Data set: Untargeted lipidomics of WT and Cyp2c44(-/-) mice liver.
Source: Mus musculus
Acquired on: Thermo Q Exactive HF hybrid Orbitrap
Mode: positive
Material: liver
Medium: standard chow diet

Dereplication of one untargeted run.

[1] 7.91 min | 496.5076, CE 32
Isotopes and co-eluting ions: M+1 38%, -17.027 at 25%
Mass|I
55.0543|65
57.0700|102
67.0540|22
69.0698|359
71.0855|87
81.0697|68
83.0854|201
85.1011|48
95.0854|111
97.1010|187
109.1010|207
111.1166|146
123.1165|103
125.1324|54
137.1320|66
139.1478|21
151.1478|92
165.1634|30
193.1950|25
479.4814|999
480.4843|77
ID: Composition C32H66NO2+; not identified further.
Peak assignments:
- 55.0543: C4H7+
- 57.0700: C4H9+
- 69.0698: C5H9+
- 71.0855: C5H11+
- 81.0697: C6H9+
- 83.0854: C6H11+
- 85.1011: C6H13+
- 95.0854: C7H11+
- 97.1010: C7H13+
- 109.1010: C8H13+
- 111.1166: C8H15+
- 125.1324: C9H17+
- 137.1320: C10H17+
- 151.1478: C11H19+
- 479.4814: C32H63O2+

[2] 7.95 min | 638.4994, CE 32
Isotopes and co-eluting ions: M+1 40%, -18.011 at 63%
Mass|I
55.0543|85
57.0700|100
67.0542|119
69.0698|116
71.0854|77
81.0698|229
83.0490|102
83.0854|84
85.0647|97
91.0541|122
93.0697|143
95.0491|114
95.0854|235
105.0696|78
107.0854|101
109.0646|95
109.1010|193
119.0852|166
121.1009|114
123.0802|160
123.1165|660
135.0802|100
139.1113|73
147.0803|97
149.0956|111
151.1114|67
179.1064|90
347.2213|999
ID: Ion C37H68NO7+, likely [M+NH4]+ of C37H64O7; structure open.
Peak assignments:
- 55.0543: C4H7+
- 57.0700: C4H9+
- 67.0542: C5H7+
- 69.0698: C5H9+
- 71.0854: C5H11+
- 81.0698: C6H9+
- 83.0490: C5H7O+
- 83.0854: C6H11+
- 85.0647: C5H9O+
- 91.0541: C7H7+
- 93.0697: C7H9+
- 95.0491: C6H7O+
- 95.0854: C7H11+
- 105.0696: C8H9+
- 107.0854: C8H11+
- 109.0646: C7H9O+
- 109.1010: C8H13+
- 119.0852: C9H11+
- 135.0802: C9H11O+
- 139.1113: C9H15O+
- 147.0803: C10H11O+
- 149.0956: C10H13O+
- 151.1114: C10H15O+
- 179.1064: C11H15O2+
- 347.2213: C21H31O4+

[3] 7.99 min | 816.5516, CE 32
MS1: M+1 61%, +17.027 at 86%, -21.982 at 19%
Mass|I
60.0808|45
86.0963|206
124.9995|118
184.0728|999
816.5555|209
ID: Precursor ion composition C47H79NO8P+; no structure assigned.
Peak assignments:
- 60.0808: C3H10N+
- 86.0963: C5H12N+
- 124.9995: C2H6O4P+
- 184.0728: C5H15NO4P+
- 816.5555: C47H79NO8P+ precursor

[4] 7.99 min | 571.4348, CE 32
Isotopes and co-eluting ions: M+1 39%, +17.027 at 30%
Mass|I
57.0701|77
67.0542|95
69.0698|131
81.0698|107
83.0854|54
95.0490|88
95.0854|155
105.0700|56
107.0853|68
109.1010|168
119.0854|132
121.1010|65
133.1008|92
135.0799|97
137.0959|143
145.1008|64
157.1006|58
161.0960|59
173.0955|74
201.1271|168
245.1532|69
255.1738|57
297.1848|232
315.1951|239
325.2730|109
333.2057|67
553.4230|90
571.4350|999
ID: Formula only (level 4): ion C36H59O5+; adduct uncertain.
Peak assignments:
- 57.0701: C4H9+
- 67.0542: C5H7+
- 69.0698: C5H9+
- 81.0698: C6H9+
- 83.0854: C6H11+
- 95.0490: C6H7O+
- 95.0854: C7H11+
- 105.0700: C8H9+
- 107.0853: C8H11+
- 109.1010: C8H13+
- 119.0854: C9H11+
- 133.1008: C10H13+
- 135.0799: C9H11O+
- 137.0959: C9H13O+
- 145.1008: C11H13+
- 157.1006: C12H13+
- 161.0960: C11H13O+
- 173.0955: C12H13O+
- 201.1271: C14H17O+
- 245.1532: C16H21O2+
- 255.1738: C18H23O+
- 297.1848: C20H25O2+
- 315.1951: C20H27O3+
- 325.2730: C20H37O3+
- 333.2057: C20H29O4+
- 553.4230: C36H57O4+
- 571.4350: C36H59O5+ precursor

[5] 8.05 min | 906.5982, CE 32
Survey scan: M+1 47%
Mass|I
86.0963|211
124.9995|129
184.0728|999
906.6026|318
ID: [M+H]+ of PC 46:12, C54H84NO8P (rule-based lipid annotation).
Peak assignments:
- 86.0963: C5H12N+
- 124.9995: C2H6O4P+
- 184.0728: C5H15NO4P+
- 906.6026: C54H85NO8P+ precursor

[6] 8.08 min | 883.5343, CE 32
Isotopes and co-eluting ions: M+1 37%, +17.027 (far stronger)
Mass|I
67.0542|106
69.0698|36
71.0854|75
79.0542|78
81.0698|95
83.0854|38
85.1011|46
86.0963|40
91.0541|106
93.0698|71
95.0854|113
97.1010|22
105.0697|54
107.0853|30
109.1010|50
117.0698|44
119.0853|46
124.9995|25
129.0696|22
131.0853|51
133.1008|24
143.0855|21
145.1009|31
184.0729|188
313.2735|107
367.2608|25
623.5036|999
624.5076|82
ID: Lipid PI 38:6 (C47H79O13P, [M+H]+); chains and positions are not fixed.
Peak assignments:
- 67.0542: C5H7+
- 71.0854: C5H11+
- 79.0542: C6H7+
- 81.0698: C6H9+
- 85.1011: C6H13+
- 91.0541: C7H7+
- 93.0698: C7H9+
- 95.0854: C7H11+
- 105.0697: C8H9+
- 109.1010: C8H13+
- 117.0698: C9H9+
- 119.0853: C9H11+
- 131.0853: C10H11+
- 184.0729: C9H12O4+•
- 313.2735: C19H37O3+

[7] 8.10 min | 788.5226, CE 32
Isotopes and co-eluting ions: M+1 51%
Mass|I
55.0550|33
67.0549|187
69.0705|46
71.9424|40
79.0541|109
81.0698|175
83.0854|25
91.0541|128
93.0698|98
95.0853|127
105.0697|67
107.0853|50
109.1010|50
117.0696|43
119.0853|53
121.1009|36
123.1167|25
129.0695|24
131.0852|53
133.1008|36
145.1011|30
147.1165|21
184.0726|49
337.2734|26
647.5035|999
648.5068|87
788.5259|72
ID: [M+H]+ of PE 40:8, C45H74NO8P (rule-based lipid annotation).
Peak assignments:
- 67.0549: C5H7+
- 69.0705: C5H9+
- 79.0541: C6H7+
- 81.0698: C6H9+
- 91.0541: C7H7+
- 93.0698: C7H9+
- 95.0853: C7H11+
- 105.0697: C8H9+
- 107.0853: C8H11+
- 109.1010: C8H13+
- 117.0696: C9H9+
- 119.0853: C9H11+
- 131.0852: C10H11+
- 647.5035: C43H67O4+
- 788.5259: C45H75NO8P+ precursor

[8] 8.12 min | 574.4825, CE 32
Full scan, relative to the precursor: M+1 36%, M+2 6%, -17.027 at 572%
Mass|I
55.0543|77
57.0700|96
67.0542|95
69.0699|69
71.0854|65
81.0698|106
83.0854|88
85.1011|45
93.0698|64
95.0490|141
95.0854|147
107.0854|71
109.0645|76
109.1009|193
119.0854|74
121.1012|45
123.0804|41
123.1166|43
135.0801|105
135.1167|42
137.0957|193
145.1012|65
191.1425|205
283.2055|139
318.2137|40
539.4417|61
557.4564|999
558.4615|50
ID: Ion C36H64NO4+, likely [M+NH4]+ of C36H60O4; structure open.
Peak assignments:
- 55.0543: C4H7+
- 57.0700: C4H9+
- 67.0542: C5H7+
- 69.0699: C5H9+
- 71.0854: C5H11+
- 81.0698: C6H9+
- 83.0854: C6H11+
- 85.1011: C6H13+
- 93.0698: C7H9+
- 95.0490: C6H7O+
- 95.0854: C7H11+
- 107.0854: C8H11+
- 109.0645: C7H9O+
- 109.1009: C8H13+
- 119.0854: C9H11+
- 135.0801: C9H11O+
- 135.1167: C10H15+
- 137.0957: C9H13O+
- 145.1012: C11H13+
- 191.1425: C13H19O+
- 283.2055: C20H27O+
- 539.4417: C36H59O3+
- 557.4564: C36H61O4+

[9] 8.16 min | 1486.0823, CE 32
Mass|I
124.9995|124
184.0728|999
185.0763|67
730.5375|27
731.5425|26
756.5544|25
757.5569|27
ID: Unknown.

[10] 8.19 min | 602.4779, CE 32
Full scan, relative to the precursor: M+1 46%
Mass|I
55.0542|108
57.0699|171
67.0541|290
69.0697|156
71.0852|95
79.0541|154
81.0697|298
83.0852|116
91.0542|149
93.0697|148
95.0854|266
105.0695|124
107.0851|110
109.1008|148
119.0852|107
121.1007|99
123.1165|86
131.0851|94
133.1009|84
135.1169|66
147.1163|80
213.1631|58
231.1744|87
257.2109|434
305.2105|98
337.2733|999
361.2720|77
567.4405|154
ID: [M+NH4]+ of DG 34:6, C37H60O5 (rule-based lipid annotation).
Peak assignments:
- 55.0542: C4H7+
- 57.0699: C4H9+
- 67.0541: C5H7+
- 69.0697: C5H9+
- 71.0852: C5H11+
- 79.0541: C6H7+
- 81.0697: C6H9+
- 83.0852: C6H11+
- 91.0542: C7H7+
- 93.0697: C7H9+
- 95.0854: C7H11+
- 105.0695: C8H9+
- 107.0851: C8H11+
- 109.1008: C8H13+
- 119.0852: C9H11+
- 131.0851: C10H11+
- 133.1009: C10H13+
- 135.1169: C10H15+
- 147.1163: C11H15+
- 213.1631: C16H21+
- 231.1744: C16H23O+
- 257.2109: C15H29O3+
- 305.2105: C19H29O3+
- 337.2733: C21H37O3+
- 361.2720: C23H37O3+
- 567.4405: C37H59O4+

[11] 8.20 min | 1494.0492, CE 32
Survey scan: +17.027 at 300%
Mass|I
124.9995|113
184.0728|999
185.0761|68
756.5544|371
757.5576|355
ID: No annotation.

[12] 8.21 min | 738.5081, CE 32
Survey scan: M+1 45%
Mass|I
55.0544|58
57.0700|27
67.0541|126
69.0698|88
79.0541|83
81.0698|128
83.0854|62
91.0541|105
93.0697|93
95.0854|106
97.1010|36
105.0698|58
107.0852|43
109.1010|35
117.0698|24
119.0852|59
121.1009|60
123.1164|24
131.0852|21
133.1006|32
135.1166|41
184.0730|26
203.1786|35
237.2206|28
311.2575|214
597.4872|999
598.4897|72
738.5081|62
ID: Lipid: PE 36:5 (C41H72NO8P, [M+H]+).
Peak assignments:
- 55.0544: C4H7+
- 67.0541: C5H7+
- 69.0698: C5H9+
- 79.0541: C6H7+
- 81.0698: C6H9+
- 83.0854: C6H11+
- 91.0541: C7H7+
- 93.0697: C7H9+
- 95.0854: C7H11+
- 105.0698: C8H9+
- 107.0852: C8H11+
- 119.0852: C9H11+
- 135.1166: C10H15+
- 311.2575: C19H35O3+
- 597.4872: C39H65O4+
- 738.5081: C41H73NO8P+ precursor

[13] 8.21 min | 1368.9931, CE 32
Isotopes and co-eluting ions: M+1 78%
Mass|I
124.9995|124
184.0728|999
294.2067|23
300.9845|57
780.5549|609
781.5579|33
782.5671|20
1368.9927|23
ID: No confident match or formula.

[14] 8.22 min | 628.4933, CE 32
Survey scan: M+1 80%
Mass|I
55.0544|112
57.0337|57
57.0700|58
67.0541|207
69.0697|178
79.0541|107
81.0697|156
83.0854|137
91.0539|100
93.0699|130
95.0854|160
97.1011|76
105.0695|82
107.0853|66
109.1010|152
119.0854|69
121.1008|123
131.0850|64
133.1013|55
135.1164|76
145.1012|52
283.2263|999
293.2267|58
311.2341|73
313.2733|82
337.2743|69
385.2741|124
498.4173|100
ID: [M+NH4]+ of DG 14:1_22:6, C39H62O5 (rule-based lipid annotation). Chain lengths come from the fragments; sn-positions and double-bond positions are open.
Peak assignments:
- 55.0544: C4H7+
- 57.0337: C3H5O+
- 57.0700: C4H9+
- 67.0541: C5H7+
- 69.0697: C5H9+
- 79.0541: C6H7+
- 81.0697: C6H9+
- 83.0854: C6H11+
- 91.0539: C7H7+
- 93.0699: C7H9+
- 95.0854: C7H11+
- 97.1011: C7H13+
- 105.0695: C8H9+
- 107.0853: C8H11+
- 109.1010: C8H13+
- 119.0854: C9H11+
- 131.0850: C10H11+
- 133.1013: C10H13+
- 135.1164: C10H15+
- 145.1012: C11H13+
- 283.2263: C17H31O3+
- 293.2267: C22H29+
- 313.2733: C19H37O3+
- 337.2743: C21H37O3+
- 385.2741: C25H37O3+
- 498.4173: C29H56NO5+

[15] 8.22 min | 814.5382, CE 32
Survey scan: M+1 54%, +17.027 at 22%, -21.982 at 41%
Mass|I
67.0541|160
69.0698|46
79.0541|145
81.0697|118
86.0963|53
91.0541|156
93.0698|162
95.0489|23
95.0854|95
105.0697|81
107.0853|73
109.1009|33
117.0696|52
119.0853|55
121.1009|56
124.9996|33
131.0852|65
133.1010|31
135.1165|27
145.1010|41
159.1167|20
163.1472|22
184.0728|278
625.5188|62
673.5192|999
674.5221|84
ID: Composition C45H78NNaO8P+; not identified further. Class: Glycerophospholipids. This ion alone may not settle the call.
Peak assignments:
- 67.0541: C5H7+
- 69.0698: C5H9+
- 79.0541: C6H7+
- 81.0697: C6H9+
- 86.0963: C5H12N+
- 91.0541: C7H7+
- 93.0698: C7H9+
- 95.0854: C7H11+
- 105.0697: C8H9+
- 107.0853: C8H11+
- 117.0696: C9H9+
- 119.0853: C9H11+
- 131.0852: C10H11+
- 145.1010: C11H13+

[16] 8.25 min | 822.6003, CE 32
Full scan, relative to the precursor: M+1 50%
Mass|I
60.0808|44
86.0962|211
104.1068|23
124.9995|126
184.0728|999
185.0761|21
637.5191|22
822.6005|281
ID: Composition C47H85NO8P+; not identified further. Class: Glycerophospholipids.
Peak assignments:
- 60.0808: C3H10N+
- 86.0962: C5H12N+
- 124.9995: C2H6O4P+
- 184.0728: C5H15NO4P+
- 822.6005: C47H85NO8P+ precursor

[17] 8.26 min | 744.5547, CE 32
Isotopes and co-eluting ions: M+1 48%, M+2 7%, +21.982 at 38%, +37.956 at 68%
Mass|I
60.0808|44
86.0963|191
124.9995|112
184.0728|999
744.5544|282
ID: Composition C41H79NO8P+; not identified further. Class: Glycerophospholipids.
Peak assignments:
- 60.0808: C3H10N+
- 86.0963: C5H12N+
- 124.9995: C2H6O4P+
- 184.0728: C5H15NO4P+
- 744.5544: C41H79NO8P+ precursor

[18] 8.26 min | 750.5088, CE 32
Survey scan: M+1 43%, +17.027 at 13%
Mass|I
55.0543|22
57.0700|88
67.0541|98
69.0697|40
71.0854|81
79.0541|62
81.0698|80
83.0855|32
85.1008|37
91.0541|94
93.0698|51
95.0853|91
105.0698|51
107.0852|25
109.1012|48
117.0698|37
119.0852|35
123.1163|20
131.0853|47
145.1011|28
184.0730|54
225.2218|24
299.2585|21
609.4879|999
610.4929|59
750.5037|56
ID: Composition C42H73NO8P+; not identified further. Class: Glycerophospholipids.
Peak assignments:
- 57.0700: C4H9+
- 67.0541: C5H7+
- 71.0854: C5H11+
- 79.0541: C6H7+
- 81.0698: C6H9+
- 91.0541: C7H7+
- 93.0698: C7H9+
- 95.0853: C7H11+
- 105.0698: C8H9+
- 109.1012: C8H13+
- 131.0853: C10H11+
- 184.0730: C5H15NO4P+
- 609.4879: C40H65O4+
- 750.5037: C42H73NO8P+ precursor

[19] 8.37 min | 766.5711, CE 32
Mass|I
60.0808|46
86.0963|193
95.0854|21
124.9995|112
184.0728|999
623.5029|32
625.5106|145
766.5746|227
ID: Composition C44H81NO7P+; not identified further. Class: Glycerophospholipids.
Peak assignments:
- 60.0808: C3H10N+
- 86.0963: C5H12N+
- 124.9995: C2H6O4P+
- 184.0728: C5H15NO4P+
- 766.5746: C44H81NO7P+ precursor

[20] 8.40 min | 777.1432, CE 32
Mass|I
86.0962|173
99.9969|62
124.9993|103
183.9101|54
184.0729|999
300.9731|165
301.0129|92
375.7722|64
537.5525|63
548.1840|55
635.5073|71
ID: Unknown.
